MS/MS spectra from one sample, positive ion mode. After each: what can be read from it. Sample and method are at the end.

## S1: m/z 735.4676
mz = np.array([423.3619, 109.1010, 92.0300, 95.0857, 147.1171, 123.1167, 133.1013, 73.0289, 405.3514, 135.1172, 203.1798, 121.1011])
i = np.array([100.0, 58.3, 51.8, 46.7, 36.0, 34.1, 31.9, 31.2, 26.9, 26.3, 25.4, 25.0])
annotation = ["C30H47O+", "C8H13+", "", "C7H11+", "C11H15+", "C9H15+", "C10H13+", "C3H5O2+", "C30H45+", "C10H15+", "C15H23+", "C9H13+"]
Call: Ion formula C41H67O11+; adduct and structure open. Estimated probability 0.97.

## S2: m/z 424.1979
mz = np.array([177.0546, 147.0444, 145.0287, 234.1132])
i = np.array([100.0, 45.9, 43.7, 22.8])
annotation = ["C10H9O3+", "C9H7O2+", "C9H5O2+", "C13H16NO3+"]
Call: Ion formula C22H26N5O4+; adduct and structure open. Estimated probability 0.91.

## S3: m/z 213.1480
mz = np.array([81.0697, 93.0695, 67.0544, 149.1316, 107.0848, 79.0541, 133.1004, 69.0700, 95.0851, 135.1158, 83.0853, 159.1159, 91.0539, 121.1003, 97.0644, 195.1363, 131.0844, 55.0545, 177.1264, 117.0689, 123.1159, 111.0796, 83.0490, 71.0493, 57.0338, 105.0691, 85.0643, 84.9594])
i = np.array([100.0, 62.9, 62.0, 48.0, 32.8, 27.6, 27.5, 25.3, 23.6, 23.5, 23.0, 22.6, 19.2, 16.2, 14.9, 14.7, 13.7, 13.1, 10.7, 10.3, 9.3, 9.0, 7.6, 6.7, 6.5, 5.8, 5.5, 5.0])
annotation = ["C6H9+", "C7H9+", "C5H7+", "C11H17+ (loss of CH2O2 + H2O)", "C8H11+", "C6H7+", "C10H13+ (loss of C2H8O3)", "C5H9+", "C7H11+", "", "C6H11+", "C12H15+ (loss of 3 H2O)", "C7H7+", "C9H13+ (loss of C3H8O3)", "C6H9O+", "", "", "C4H7+", "", "", "C9H15+ (loss of C3H6O3)", "C7H11O+", "C5H7O+", "C4H7O+", "C3H5O+", "C8H9+", "C5H9O+", ""]
Call: Ion formula C12H21O3+; adduct and structure open. Estimated probability 1.00.

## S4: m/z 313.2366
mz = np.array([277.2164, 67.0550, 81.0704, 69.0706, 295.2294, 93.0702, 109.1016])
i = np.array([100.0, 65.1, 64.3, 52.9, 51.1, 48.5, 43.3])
annotation = ["C18H29O2+ (loss of 2 H2O)", "C5H7+", "C6H9+", "C5H9+", "", "C7H9+", "C8H13+"]
Call: Ion formula C18H33O4+; adduct and structure open. Estimated probability 0.99.

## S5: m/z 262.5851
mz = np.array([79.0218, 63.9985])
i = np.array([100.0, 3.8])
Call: No confident match or formula.

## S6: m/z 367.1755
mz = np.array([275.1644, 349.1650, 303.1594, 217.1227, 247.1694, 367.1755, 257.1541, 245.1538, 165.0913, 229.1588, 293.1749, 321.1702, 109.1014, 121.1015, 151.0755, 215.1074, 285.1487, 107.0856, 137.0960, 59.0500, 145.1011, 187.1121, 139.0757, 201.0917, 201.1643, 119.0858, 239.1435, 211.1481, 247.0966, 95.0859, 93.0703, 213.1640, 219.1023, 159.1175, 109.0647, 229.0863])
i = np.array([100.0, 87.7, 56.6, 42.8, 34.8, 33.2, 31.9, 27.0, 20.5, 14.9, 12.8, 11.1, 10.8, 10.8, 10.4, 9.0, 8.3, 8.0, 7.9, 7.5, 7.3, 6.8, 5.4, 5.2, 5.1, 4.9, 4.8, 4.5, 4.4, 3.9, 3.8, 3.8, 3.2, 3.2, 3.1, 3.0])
annotation = ["C17H23O3+ (loss of C2H4O4)", "C19H25O6+ (loss of H2O)", "C18H23O4+ (loss of CH2O2 + H2O)", "C14H17O2+", "C16H23O2+", "C19H27O7+ precursor", "C17H21O2+", "C16H21O2+", "C10H13O2+", "C16H21O+", "C17H25O4+ (loss of C2H2O3)", "C18H25O5+ (loss of CH2O2)", "C8H13+", "C9H13+", "C9H11O2+", "C14H15O2+", "C18H21O3+ (loss of CH6O4)", "C8H11+", "C9H13O+", "C3H7O+", "C11H13+", "C13H15O+", "C8H11O2+", "C13H13O2+", "C15H21+", "C9H11+", "C17H19O+", "C16H19+", "C14H15O4+", "", "", "", "", "", "", ""]
Call: Ion formula C19H27O7+; adduct and structure open. Estimated probability 0.99.

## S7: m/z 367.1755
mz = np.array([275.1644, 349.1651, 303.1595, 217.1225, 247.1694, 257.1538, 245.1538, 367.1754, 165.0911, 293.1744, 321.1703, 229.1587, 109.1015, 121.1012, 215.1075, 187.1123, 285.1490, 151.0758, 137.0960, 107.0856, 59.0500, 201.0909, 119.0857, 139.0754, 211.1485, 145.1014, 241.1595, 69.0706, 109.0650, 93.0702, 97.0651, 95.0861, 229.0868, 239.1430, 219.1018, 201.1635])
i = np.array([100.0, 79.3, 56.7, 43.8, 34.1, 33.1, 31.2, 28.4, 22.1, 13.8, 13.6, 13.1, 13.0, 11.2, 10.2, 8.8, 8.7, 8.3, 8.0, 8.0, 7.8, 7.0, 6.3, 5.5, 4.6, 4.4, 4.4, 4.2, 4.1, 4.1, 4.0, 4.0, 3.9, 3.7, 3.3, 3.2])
annotation = ["C17H23O3+ (loss of C2H4O4)", "C19H25O6+ (loss of H2O)", "C18H23O4+ (loss of CH2O2 + H2O)", "C14H17O2+", "C16H23O2+", "C17H21O2+", "C16H21O2+", "C19H27O7+ precursor", "C10H13O2+", "C17H25O4+ (loss of C2H2O3)", "C18H25O5+ (loss of CH2O2)", "C16H21O+", "C8H13+", "C9H13+", "C14H15O2+", "C13H15O+", "C18H21O3+ (loss of CH6O4)", "C9H11O2+", "C9H13O+", "C8H11+", "C3H7O+", "C13H13O2+", "C9H11+", "C8H11O2+", "C16H19+", "C11H13+", "C17H21O+", "C5H9+", "C7H9O+", "C7H9+", "", "", "", "", "", ""]
Call: Ion formula C19H27O7+; adduct and structure open. Estimated probability 0.99.

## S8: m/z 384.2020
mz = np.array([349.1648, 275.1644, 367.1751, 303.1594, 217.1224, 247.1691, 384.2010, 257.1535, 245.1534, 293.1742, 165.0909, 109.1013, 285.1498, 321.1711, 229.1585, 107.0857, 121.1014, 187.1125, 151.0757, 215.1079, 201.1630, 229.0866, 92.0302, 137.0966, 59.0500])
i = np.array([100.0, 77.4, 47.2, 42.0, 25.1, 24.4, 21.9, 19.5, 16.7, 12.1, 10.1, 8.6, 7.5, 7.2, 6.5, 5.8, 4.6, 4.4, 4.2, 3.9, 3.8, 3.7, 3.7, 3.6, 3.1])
annotation = ["C19H25O6+ (loss of H2O + NH3)", "C17H23O3+", "C19H27O7+ (loss of NH3)", "C18H23O4+ (loss of CH7NO3)", "C14H17O2+", "C16H23O2+", "C19H30NO7+ precursor", "C17H21O2+", "C16H21O2+", "C17H25O4+ (loss of C2H5NO3)", "C10H13O2+", "C8H13+", "", "", "C16H21O+", "C8H11+", "C9H13+", "C13H15O+", "C9H11O2+", "", "", "", "", "", ""]
Call: Ion formula C19H30NO7+; adduct and structure open. Estimated probability 0.99.

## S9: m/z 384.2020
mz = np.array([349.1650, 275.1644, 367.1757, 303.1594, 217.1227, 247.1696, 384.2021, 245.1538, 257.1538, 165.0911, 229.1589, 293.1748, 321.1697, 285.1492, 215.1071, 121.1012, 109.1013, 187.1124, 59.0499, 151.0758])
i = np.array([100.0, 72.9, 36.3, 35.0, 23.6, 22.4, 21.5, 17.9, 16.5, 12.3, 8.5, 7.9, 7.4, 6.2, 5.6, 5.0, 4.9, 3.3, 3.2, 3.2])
annotation = ["C19H25O6+ (loss of H2O + NH3)", "C17H23O3+", "C19H27O7+ (loss of NH3)", "C18H23O4+ (loss of CH7NO3)", "C14H17O2+", "C16H23O2+", "C19H30NO7+ precursor", "C16H21O2+", "C17H21O2+", "C10H13O2+", "C16H21O+", "C17H25O4+ (loss of C2H5NO3)", "C18H25O5+ (loss of CH5NO2)", "C18H21O3+ (loss of CH9NO4)", "", "C9H13+", "C8H13+", "", "", ""]
Call: C19H30NO7+; most likely C19H26O7 as [M+NH4]+. No structure assigned. Estimated probability 0.99.

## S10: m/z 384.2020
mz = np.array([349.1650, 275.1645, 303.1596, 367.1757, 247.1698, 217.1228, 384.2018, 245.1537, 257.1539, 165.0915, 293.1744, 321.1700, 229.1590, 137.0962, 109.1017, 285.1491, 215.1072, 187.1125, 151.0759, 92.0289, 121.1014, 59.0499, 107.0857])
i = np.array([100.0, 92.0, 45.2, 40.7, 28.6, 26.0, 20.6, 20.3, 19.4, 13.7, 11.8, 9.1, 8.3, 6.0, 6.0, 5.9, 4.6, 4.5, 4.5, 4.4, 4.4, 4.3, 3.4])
annotation = ["C19H25O6+ (loss of H2O + NH3)", "C17H23O3+", "C18H23O4+ (loss of CH7NO3)", "C19H27O7+ (loss of NH3)", "C16H23O2+", "C14H17O2+", "C19H30NO7+ precursor", "C16H21O2+", "C17H21O2+", "C10H13O2+", "C17H25O4+ (loss of C2H5NO3)", "C18H25O5+ (loss of CH5NO2)", "C16H21O+", "C9H13O+", "C8H13+", "C18H21O3+ (loss of CH9NO4)", "", "C13H15O+", "C9H11O2+", "", "C9H13+", "C3H7O+", ""]
Call: C19H30NO7+; most likely C19H26O7 as [M+NH4]+. No structure assigned. Estimated probability 0.99.

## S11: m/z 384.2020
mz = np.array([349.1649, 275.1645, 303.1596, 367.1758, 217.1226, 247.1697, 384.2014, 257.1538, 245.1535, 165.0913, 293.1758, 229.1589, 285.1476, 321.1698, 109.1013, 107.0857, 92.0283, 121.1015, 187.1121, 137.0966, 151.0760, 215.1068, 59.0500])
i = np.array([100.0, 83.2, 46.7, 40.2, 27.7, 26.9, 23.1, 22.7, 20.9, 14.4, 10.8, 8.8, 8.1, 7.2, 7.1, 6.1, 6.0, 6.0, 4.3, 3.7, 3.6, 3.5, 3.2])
annotation = ["C19H25O6+ (loss of H2O + NH3)", "C17H23O3+", "C18H23O4+ (loss of CH7NO3)", "C19H27O7+ (loss of NH3)", "C14H17O2+", "C16H23O2+", "C19H30NO7+ precursor", "C17H21O2+", "C16H21O2+", "C10H13O2+", "", "C16H21O+", "C18H21O3+ (loss of CH9NO4)", "C18H25O5+ (loss of CH5NO2)", "C8H13+", "C8H11+", "", "C9H13+", "C13H15O+", "", "", "", ""]
Call: C19H30NO7+; most likely C19H26O7 as [M+NH4]+. No structure assigned. Estimated probability 0.99.

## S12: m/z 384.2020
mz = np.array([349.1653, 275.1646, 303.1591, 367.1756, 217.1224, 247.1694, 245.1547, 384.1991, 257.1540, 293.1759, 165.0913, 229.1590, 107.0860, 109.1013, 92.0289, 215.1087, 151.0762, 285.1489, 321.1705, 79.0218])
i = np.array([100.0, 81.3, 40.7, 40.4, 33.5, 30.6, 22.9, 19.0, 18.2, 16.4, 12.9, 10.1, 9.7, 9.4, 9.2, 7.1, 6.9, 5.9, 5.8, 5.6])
annotation = ["C19H25O6+ (loss of H2O + NH3)", "C17H23O3+", "C18H23O4+ (loss of CH7NO3)", "C19H27O7+ (loss of NH3)", "C14H17O2+", "C16H23O2+", "", "C19H30NO7+ precursor", "C17H21O2+", "", "C10H13O2+", "C16H21O+", "C8H11+", "C8H13+", "", "", "C9H11O2+", "C18H21O3+ (loss of CH9NO4)", "C18H25O5+ (loss of CH5NO2)", ""]
Call: C19H30NO7+; most likely C19H26O7 as [M+NH4]+. No structure assigned. Estimated probability 0.99.

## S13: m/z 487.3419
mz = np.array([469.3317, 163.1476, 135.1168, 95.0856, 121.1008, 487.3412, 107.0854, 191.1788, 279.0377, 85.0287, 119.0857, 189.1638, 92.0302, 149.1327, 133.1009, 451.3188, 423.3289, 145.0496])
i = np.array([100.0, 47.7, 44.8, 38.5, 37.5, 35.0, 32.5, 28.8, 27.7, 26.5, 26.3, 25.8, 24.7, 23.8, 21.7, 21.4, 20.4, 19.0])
annotation = ["C30H45O4+ (loss of H2O)", "C12H19+", "C10H15+", "C7H11+", "C9H13+", "C30H47O5+ precursor", "C8H11+", "C14H23+", "", "C4H5O2+", "C9H11+", "C14H21+", "", "C11H17+", "C10H13+", "", "", "C6H9O4+"]
Call: Ion formula C30H47O5+; adduct and structure open. Possibly formed in the source. Estimated probability 1.00.

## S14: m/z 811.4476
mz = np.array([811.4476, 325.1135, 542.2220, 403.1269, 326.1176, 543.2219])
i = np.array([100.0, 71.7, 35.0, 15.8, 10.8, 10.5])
annotation = ["C42H67O15+ precursor", "C12H21O10+", "C22H38O15+•", "", "", ""]
Call: Ion formula C42H67O15+; adduct and structure open. Another ion of the same compound would help confirm this. Estimated probability 0.94.

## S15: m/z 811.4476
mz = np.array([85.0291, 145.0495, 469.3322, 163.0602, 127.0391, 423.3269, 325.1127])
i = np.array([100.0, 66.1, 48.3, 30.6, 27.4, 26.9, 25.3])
annotation = ["C4H5O2+", "C6H9O4+", "C30H45O4+", "C6H11O5+", "C6H7O3+", "C29H43O2+", "C12H21O10+"]
Call: C42H67O15+; most likely C42H66O15 as [M+H]+. No structure assigned. Estimated probability 0.93.

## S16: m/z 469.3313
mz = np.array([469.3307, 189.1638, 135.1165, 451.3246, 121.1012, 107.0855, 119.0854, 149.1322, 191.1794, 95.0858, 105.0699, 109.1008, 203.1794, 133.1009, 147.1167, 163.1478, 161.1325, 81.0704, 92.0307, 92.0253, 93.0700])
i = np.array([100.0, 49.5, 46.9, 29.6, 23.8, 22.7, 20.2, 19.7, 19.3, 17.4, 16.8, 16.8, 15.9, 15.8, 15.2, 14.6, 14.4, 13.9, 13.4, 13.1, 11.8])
annotation = ["C30H45O4+ precursor", "C14H21+", "C10H15+", "", "C9H13+", "C8H11+", "C9H11+", "C11H17+", "C14H23+", "C7H11+", "C8H9+", "C8H13+", "C15H23+", "C10H13+", "C11H15+", "C12H19+", "C12H17+", "C6H9+", "", "C6H4O+•", "C7H9+"]
Call: Ion formula C30H45O4+; adduct and structure open. Class: Prenol lipids. Estimated probability 1.00. Possibly an in-source product of S13.

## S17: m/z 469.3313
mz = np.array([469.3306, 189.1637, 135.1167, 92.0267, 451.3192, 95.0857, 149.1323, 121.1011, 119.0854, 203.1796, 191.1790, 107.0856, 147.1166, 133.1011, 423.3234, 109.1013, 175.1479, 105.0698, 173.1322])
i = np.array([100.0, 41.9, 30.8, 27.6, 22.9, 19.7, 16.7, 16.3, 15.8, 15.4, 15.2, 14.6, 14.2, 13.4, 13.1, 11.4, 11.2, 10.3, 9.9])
annotation = ["C30H45O4+ precursor", "C14H21+", "C10H15+", "", "", "C7H11+", "C11H17+", "C9H13+", "C9H11+", "C15H23+", "C14H23+", "C8H11+", "C11H15+", "C10H13+", "", "C8H13+", "C13H19+", "C8H9+", "C13H17+"]
Call: Ion formula C30H45O4+; adduct and structure open. Class: Prenol lipids. Estimated probability 1.00.
Possible structures (probability): 3-oxoglycyrrhetinic acid, CC1(C(=O)O)CCC2(C)CCC3(C)C(=CC(=O)C4C5(C)CCC(=O)C(C)(C)C5CCC43C)C2C1 as [M+H]+ 19% | CC1(C(=O)O)CCC2(C(=O)O)CCC3(C)C(=CCC4C5(C)CCC(O)C(C)(C)C5CCC43C)C2C1 as [M+H-H2O]+ 9% | Isoglabrolide, CC12CCC3(C)CCC4(C)C(=CC(=O)C5C6(C)CCC(O)C(C)(C)C6CCC54C)C3(C1)OC2=O as [M+H]+ 5% | Glabrolide, CC12CC(OC1=O)C1(C)CCC3(C)C(=CC(=O)C4C5(C)CCC(O)C(C)(C)C5CCC43C)C1C2 as [M+H]+ 3% | not listed 64%

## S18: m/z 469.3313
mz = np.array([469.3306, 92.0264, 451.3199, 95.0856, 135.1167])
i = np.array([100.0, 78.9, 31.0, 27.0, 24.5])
annotation = ["C30H45O4+ precursor", "C6H4O+•", "C30H43O3+ (loss of H2O)", "C7H11+", "C10H15+"]
Call: Ion formula C30H45O4+; adduct and structure open. Class: Prenol lipids. Possibly formed in the source. Estimated probability 1.00.
